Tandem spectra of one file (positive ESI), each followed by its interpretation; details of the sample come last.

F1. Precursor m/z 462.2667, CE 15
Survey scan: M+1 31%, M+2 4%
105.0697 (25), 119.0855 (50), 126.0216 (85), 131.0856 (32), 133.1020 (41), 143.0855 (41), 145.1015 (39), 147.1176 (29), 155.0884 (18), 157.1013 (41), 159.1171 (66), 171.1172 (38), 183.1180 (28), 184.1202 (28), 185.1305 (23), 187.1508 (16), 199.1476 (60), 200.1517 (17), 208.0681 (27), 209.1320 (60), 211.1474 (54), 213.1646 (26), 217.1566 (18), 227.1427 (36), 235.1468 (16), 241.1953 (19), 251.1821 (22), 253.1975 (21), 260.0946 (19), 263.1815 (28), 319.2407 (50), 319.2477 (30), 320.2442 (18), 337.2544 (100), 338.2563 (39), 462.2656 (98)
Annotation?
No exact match. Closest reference: Taurodeoxycholic acid, CC(CCC(=O)NCCS(=O)(=O)O)C1CCC2C3CCC4CC(O)CCC4(C)C3CC(O)C12C ([M+H-2H2O]+ 464.2829), shifted by -2.0157 (-H2). 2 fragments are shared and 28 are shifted. That gives C26H40NO4S+. The formula is firmer than the structure. Retention time: 338 s.
Peaks: m/z 105.0697 C8H9+; m/z 119.0855 C9H11+; m/z 126.0216 C2H8NO3S+; m/z 131.0856 C10H11+; m/z 133.1020 C10H13+; m/z 143.0855 C11H11+; m/z 145.1015 C11H13+; m/z 147.1176 C11H15+; m/z 157.1013 C12H13+; m/z 159.1171 C12H15+; m/z 171.1172 C13H15+; m/z 183.1180 C14H15+; m/z 213.1646 C16H21+; m/z 227.1427 C16H19O+; m/z 241.1953 C18H25+; m/z 337.2544 C24H33O+ (loss of C2H7NO3S); m/z 462.2656 precursor

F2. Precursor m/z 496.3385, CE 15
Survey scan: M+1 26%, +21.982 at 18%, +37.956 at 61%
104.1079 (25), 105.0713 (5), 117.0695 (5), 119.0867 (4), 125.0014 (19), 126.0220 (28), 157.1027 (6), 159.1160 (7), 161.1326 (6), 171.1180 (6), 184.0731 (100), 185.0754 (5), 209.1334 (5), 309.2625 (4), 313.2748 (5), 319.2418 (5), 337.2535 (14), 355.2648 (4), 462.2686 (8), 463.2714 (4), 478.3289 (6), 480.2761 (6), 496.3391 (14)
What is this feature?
LPC 16:0, C24H50NO7P, [M+H]+; lysophosphatidylcholine by its class-specific fragments. Retention time: 315 s.
Peaks: m/z 104.1079 C5H14NO+; m/z 117.0695 C9H9+; m/z 119.0867 C9H11+; m/z 161.1326 C12H17+; m/z 171.1180 C13H15+; m/z 184.0731 C5H15NO4P+; m/z 209.1334 C16H17+; m/z 313.2748 C19H37O3+ (loss of C5H14NO4P); m/z 319.2418 C17H36O3P+ (loss of C7H15NO4); m/z 478.3289 C24H49NO6P+ (loss of H2O); m/z 496.3391 precursor

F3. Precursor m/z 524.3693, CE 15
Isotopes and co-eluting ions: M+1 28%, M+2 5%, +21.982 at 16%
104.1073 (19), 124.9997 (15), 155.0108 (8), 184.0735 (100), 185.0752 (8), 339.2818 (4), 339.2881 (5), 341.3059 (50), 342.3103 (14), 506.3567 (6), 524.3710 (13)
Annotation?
LPC 18:0, C26H54NO7P, [M+H]+; lysophosphatidylcholine by its class-specific fragments. Retention time: 309 s.
Peaks: m/z 104.1073 C5H14NO+; m/z 124.9997 C2H6O4P+; m/z 155.0108 C3H8O5P+; m/z 184.0735 C5H15NO4P+; m/z 341.3059 C21H41O3+ (loss of C5H14NO4P); m/z 524.3710 precursor

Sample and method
Instrument: Waters SYNAPT G2-S
